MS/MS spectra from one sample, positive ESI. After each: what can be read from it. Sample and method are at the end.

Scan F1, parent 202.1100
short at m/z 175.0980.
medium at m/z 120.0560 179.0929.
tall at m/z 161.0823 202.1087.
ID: The ion is C10H12N5+. tR 5019 s.
Fragment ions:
- 202.1087 C10H12N5+ precursor
- 175.0980 C9H11N4+ (HCN lost)
- 161.0823 C8H9N4+ (C2H3N lost)
- 120.0560 C6H6N3+ (C4H6N2 lost)

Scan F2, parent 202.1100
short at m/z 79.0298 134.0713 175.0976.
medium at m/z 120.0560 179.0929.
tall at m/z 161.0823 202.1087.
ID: The ion is C10H12N5+. tR 5021 s.
Fragment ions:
- 202.1087 C10H12N5+ precursor
- 161.0823 C8H9N4+ (C2H3N lost)
- 134.0713 C7H8N3+ (C3H4N2 lost)
- 120.0560 C6H6N3+ (C4H6N2 lost)
- 79.0298 C4H3N2+

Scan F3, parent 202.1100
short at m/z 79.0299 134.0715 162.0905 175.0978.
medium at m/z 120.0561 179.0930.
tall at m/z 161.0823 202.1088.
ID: The ion is C10H12N5+. tR 5013 s.
Fragment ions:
- 202.1088 C10H12N5+ precursor
- 161.0823 C8H9N4+ (C2H3N lost)
- 134.0715 C7H8N3+ (C3H4N2 lost)
- 120.0561 C6H6N3+ (C4H6N2 lost)
- 79.0299 C4H3N2+

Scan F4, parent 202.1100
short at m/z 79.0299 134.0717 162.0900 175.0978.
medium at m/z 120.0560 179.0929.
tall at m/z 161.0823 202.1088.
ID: The ion is C10H12N5+. tR 5025 s.
Fragment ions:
- 202.1088 C10H12N5+ precursor
- 161.0823 C8H9N4+ (C2H3N lost)
- 134.0717 C7H8N3+ (C3H4N2 lost)
- 120.0560 C6H6N3+ (C4H6N2 lost)
- 79.0299 C4H3N2+

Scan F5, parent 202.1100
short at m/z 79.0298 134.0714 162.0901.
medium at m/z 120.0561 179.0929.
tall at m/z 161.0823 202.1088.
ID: The ion is C10H12N5+. tR 5008 s.
Fragment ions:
- 202.1088 C10H12N5+ precursor
- 161.0823 C8H9N4+ (C2H3N lost)
- 134.0714 C7H8N3+ (C3H4N2 lost)
- 120.0561 C6H6N3+ (C4H6N2 lost)
- 79.0298 C4H3N2+

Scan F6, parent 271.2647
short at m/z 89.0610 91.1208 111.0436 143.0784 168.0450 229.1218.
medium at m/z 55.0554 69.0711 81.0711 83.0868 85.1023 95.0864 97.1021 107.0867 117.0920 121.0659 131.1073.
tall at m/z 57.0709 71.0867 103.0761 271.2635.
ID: C17H35O2+; most likely C17H34O2 as [M+H]+. No structure assigned. tR 5025 s.
Fragment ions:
- 271.2635 C17H35O2+ precursor
- 131.1073 C7H15O2+
- 117.0920 C6H13O2+
- 107.0867 C8H11+
- 103.0761 C5H11O2+
- 97.1021 C7H13+
- 95.0864 C7H11+
- 85.1023 C6H13+
- 83.0868 C6H11+
- 81.0711 C6H9+
- 71.0867 C5H11+
- 69.0711 C5H9+
- 57.0709 C4H9+
- 55.0554 C4H7+
Possible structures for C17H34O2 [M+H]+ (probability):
- 0.37 Methyl hexadecanoate, CCCCCCCCCCCCCCCC(=O)OC
- 0.63 something else

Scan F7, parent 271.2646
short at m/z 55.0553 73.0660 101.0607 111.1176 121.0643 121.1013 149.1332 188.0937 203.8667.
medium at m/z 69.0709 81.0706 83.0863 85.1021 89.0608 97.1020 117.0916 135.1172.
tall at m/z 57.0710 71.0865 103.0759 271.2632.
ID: C17H35O2+; most likely C17H34O2 as [M+H]+. No structure assigned. Likely class: Fatty Acyls. tR 5014 s.
Fragment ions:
- 271.2632 C17H35O2+ precursor
- 149.1332 C11H17+
- 135.1172 C10H15+
- 121.1013 C9H13+
- 117.0916 C6H13O2+
- 111.1176 C8H15+
- 103.0759 C5H11O2+
- 101.0607 C5H9O2+
- 97.1020 C7H13+
- 85.1021 C6H13+
- 83.0863 C6H11+
- 81.0706 C6H9+
- 73.0660 C4H9O+
- 71.0865 C5H11+
- 69.0709 C5H9+
- 57.0710 C4H9+
- 55.0553 C4H7+
Possible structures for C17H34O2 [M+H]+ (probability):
- 0.37 Methyl hexadecanoate, CCCCCCCCCCCCCCCC(=O)OC
- 0.63 something else

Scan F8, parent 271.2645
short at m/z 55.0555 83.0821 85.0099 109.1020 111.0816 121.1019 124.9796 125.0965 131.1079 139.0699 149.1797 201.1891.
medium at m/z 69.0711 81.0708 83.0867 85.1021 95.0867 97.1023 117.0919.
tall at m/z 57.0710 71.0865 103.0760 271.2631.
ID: C17H35O2+; most likely C17H34O2 as [M+H]+. No structure assigned. tR 5016 s.
Fragment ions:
- 271.2631 C17H35O2+ precursor
- 131.1079 C7H15O2+
- 125.0965 C8H13O+
- 121.1019 C9H13+
- 117.0919 C6H13O2+
- 111.0816 C7H11O+
- 109.1020 C8H13+
- 103.0760 C5H11O2+
- 97.1023 C7H13+
- 95.0867 C7H11+
- 85.1021 C6H13+
- 83.0867 C6H11+
- 81.0708 C6H9+
- 71.0865 C5H11+
- 69.0711 C5H9+
- 57.0710 C4H9+
- 55.0555 C4H7+
Possible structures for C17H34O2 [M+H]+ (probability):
- 0.36 Methyl hexadecanoate, CCCCCCCCCCCCCCCC(=O)OC
- 0.64 something else

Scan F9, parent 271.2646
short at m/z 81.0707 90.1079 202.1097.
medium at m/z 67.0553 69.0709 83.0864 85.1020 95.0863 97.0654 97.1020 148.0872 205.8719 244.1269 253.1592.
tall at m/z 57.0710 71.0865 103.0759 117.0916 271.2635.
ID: C17H35O2+; most likely C17H34O2 as [M+H]+. No structure assigned. Likely class: Fatty Acyls. tR 5009 s.
Fragment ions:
- 271.2635 C17H35O2+ precursor
- 117.0916 C6H13O2+
- 103.0759 C5H11O2+
- 97.1020 C7H13+
- 97.0654 C6H9O+
- 95.0863 C7H11+
- 85.1020 C6H13+
- 83.0864 C6H11+
- 81.0707 C6H9+
- 71.0865 C5H11+
- 69.0709 C5H9+
- 67.0553 C5H7+
- 57.0710 C4H9+

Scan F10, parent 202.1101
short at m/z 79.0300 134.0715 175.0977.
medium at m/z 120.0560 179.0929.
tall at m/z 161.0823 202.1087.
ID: The ion is C10H12N5+. tR 5010 s.
Fragment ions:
- 202.1087 C10H12N5+ precursor
- 161.0823 C8H9N4+ (C2H3N lost)
- 134.0715 C7H8N3+ (C3H4N2 lost)
- 120.0560 C6H6N3+ (C4H6N2 lost)
- 79.0300 C4H3N2+

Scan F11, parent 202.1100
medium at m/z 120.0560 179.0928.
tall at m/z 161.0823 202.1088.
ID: The ion is C10H12N5+. tR 5012 s.
Fragment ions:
- 202.1088 C10H12N5+ precursor
- 161.0823 C8H9N4+ (C2H3N lost)
- 120.0560 C6H6N3+ (C4H6N2 lost)

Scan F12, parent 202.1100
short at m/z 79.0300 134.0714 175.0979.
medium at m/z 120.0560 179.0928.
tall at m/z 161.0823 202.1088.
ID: The ion is C10H12N5+. tR 5016 s.
Fragment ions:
- 202.1088 C10H12N5+ precursor
- 175.0979 C9H11N4+ (HCN lost)
- 161.0823 C8H9N4+ (C2H3N lost)
- 134.0714 C7H8N3+ (C3H4N2 lost)
- 120.0560 C6H6N3+ (C4H6N2 lost)
- 79.0300 C4H3N2+

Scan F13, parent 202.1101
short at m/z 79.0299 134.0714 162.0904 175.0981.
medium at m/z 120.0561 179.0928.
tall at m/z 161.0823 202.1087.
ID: The ion is C10H12N5+. tR 5023 s.
Fragment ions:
- 202.1087 C10H12N5+ precursor
- 175.0981 C9H11N4+ (HCN lost)
- 161.0823 C8H9N4+ (C2H3N lost)
- 134.0714 C7H8N3+ (C3H4N2 lost)
- 120.0561 C6H6N3+ (C4H6N2 lost)
- 79.0299 C4H3N2+

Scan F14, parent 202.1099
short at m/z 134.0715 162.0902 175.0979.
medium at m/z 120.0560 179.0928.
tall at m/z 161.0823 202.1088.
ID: The ion is C10H12N5+. tR 5015 s.
Fragment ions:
- 202.1088 C10H12N5+ precursor
- 175.0979 C9H11N4+ (HCN lost)
- 161.0823 C8H9N4+ (C2H3N lost)
- 134.0715 C7H8N3+ (C3H4N2 lost)
- 120.0560 C6H6N3+ (C4H6N2 lost)

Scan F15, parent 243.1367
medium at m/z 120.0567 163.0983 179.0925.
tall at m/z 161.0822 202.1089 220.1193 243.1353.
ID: The ion is C12H15N6+. This ion alone may not settle the call. tR 5013 s.
Fragment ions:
- 243.1353 C12H15N6+ precursor
- 202.1089 C10H12N5+ (C2H3N lost)
- 163.0983 C8H11N4+ (C4H4N2 lost)
- 161.0822 C8H9N4+ (C4H6N2 lost)
- 120.0567 C6H6N3+

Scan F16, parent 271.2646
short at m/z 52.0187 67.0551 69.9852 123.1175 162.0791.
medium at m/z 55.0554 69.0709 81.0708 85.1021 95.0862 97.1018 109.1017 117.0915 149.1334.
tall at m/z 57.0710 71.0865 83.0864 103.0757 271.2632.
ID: C17H35O2+; most likely C17H34O2 as [M+H]+. No structure assigned. Likely class: Fatty Acyls. tR 5026 s.
Fragment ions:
- 271.2632 C17H35O2+ precursor
- 149.1334 C11H17+
- 123.1175 C9H15+
- 117.0915 C6H13O2+
- 109.1017 C8H13+
- 103.0757 C5H11O2+
- 97.1018 C7H13+
- 95.0862 C7H11+
- 85.1021 C6H13+
- 83.0864 C6H11+
- 81.0708 C6H9+
- 71.0865 C5H11+
- 69.0709 C5H9+
- 67.0551 C5H7+
- 57.0710 C4H9+
- 55.0554 C4H7+
Possible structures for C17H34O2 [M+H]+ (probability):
- 0.37 Methyl hexadecanoate, CCCCCCCCCCCCCCCC(=O)OC
- 0.63 something else

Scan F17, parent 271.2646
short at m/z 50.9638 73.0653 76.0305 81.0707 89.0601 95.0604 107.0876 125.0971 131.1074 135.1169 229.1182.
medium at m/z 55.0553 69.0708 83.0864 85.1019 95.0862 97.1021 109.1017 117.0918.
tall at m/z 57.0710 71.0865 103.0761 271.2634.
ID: C17H35O2+; most likely C17H34O2 as [M+H]+. No structure assigned. tR 5022 s.
Fragment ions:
- 271.2634 C17H35O2+ precursor
- 135.1169 C10H15+
- 131.1074 C7H15O2+
- 125.0971 C8H13O+
- 117.0918 C6H13O2+
- 109.1017 C8H13+
- 103.0761 C5H11O2+
- 97.1021 C7H13+
- 95.0862 C7H11+
- 85.1019 C6H13+
- 83.0864 C6H11+
- 81.0707 C6H9+
- 73.0653 C4H9O+
- 71.0865 C5H11+
- 69.0708 C5H9+
- 57.0710 C4H9+
- 55.0553 C4H7+
Possible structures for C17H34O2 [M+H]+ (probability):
- 0.37 Methyl hexadecanoate, CCCCCCCCCCCCCCCC(=O)OC
- 0.63 something else

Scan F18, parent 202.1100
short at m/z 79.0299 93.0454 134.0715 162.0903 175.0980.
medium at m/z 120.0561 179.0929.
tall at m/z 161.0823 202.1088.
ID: The ion is C10H12N5+. tR 5018 s.
Fragment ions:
- 202.1088 C10H12N5+ precursor
- 175.0980 C9H11N4+ (HCN lost)
- 161.0823 C8H9N4+ (C2H3N lost)
- 134.0715 C7H8N3+ (C3H4N2 lost)
- 120.0561 C6H6N3+ (C4H6N2 lost)
- 93.0454 C5H5N2+
- 79.0299 C4H3N2+

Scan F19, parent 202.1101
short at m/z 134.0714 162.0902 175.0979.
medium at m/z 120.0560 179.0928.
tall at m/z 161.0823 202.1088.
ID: The ion is C10H12N5+. tR 5022 s.
Fragment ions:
- 202.1088 C10H12N5+ precursor
- 175.0979 C9H11N4+ (HCN lost)
- 161.0823 C8H9N4+ (C2H3N lost)
- 134.0714 C7H8N3+ (C3H4N2 lost)
- 120.0560 C6H6N3+ (C4H6N2 lost)

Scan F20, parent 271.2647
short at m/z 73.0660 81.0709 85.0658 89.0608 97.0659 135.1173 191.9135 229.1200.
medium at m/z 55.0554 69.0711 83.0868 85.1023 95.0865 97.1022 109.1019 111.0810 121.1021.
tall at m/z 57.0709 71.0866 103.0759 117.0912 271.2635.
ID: C17H35O2+; most likely C17H34O2 as [M+H]+. No structure assigned. tR 5013 s.
Fragment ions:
- 271.2635 C17H35O2+ precursor
- 135.1173 C10H15+
- 121.1021 C9H13+
- 117.0912 C6H13O2+
- 111.0810 C7H11O+
- 109.1019 C8H13+
- 103.0759 C5H11O2+
- 97.1022 C7H13+
- 97.0659 C6H9O+
- 95.0865 C7H11+
- 85.1023 C6H13+
- 85.0658 C5H9O+
- 83.0868 C6H11+
- 81.0709 C6H9+
- 73.0660 C4H9O+
- 71.0866 C5H11+
- 69.0711 C5H9+
- 57.0709 C4H9+
- 55.0554 C4H7+
Possible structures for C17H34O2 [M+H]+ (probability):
- 0.38 Methyl hexadecanoate, CCCCCCCCCCCCCCCC(=O)OC
- 0.62 something else

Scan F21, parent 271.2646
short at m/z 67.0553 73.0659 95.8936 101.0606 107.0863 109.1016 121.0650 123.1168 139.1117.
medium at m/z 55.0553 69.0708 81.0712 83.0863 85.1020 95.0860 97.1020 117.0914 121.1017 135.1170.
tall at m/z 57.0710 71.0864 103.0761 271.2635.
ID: C17H35O2+; most likely C17H34O2 as [M+H]+. No structure assigned. tR 5017 s.
Fragment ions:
- 271.2635 C17H35O2+ precursor
- 139.1117 C9H15O+
- 135.1170 C10H15+
- 123.1168 C9H15+
- 121.1017 C9H13+
- 117.0914 C6H13O2+
- 109.1016 C8H13+
- 107.0863 C8H11+
- 103.0761 C5H11O2+
- 101.0606 C5H9O2+
- 97.1020 C7H13+
- 95.0860 C7H11+
- 85.1020 C6H13+
- 83.0863 C6H11+
- 81.0712 C6H9+
- 73.0659 C4H9O+
- 71.0864 C5H11+
- 69.0708 C5H9+
- 67.0553 C5H7+
- 57.0710 C4H9+
- 55.0553 C4H7+
Possible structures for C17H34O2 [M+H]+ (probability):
- 0.38 Methyl hexadecanoate, CCCCCCCCCCCCCCCC(=O)OC
- 0.62 something else

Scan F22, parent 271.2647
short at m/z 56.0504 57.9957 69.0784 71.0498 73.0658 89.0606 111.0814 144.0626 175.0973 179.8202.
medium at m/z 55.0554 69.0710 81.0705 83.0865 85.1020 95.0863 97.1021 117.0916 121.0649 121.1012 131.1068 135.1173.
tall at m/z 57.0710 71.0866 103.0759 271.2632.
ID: C17H35O2+; most likely C17H34O2 as [M+H]+. No structure assigned. tR 5023 s.
Fragment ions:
- 271.2632 C17H35O2+ precursor
- 135.1173 C10H15+
- 131.1068 C7H15O2+
- 121.1012 C9H13+
- 117.0916 C6H13O2+
- 111.0814 C7H11O+
- 103.0759 C5H11O2+
- 97.1021 C7H13+
- 95.0863 C7H11+
- 85.1020 C6H13+
- 83.0865 C6H11+
- 81.0705 C6H9+
- 73.0658 C4H9O+
- 71.0866 C5H11+
- 71.0498 C4H7O+
- 69.0710 C5H9+
- 57.0710 C4H9+
- 55.0554 C4H7+
Possible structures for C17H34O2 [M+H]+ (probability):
- 0.37 Methyl hexadecanoate, CCCCCCCCCCCCCCCC(=O)OC
- 0.63 something else

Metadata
Sample origin: Streptomyces coelicolor
MS platform: Diones UltiMate 3000
Study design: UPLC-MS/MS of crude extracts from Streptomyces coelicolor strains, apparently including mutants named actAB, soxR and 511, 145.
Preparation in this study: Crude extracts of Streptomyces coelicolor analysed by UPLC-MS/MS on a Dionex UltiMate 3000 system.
Title: Streptomyces data August 2019
MassIVE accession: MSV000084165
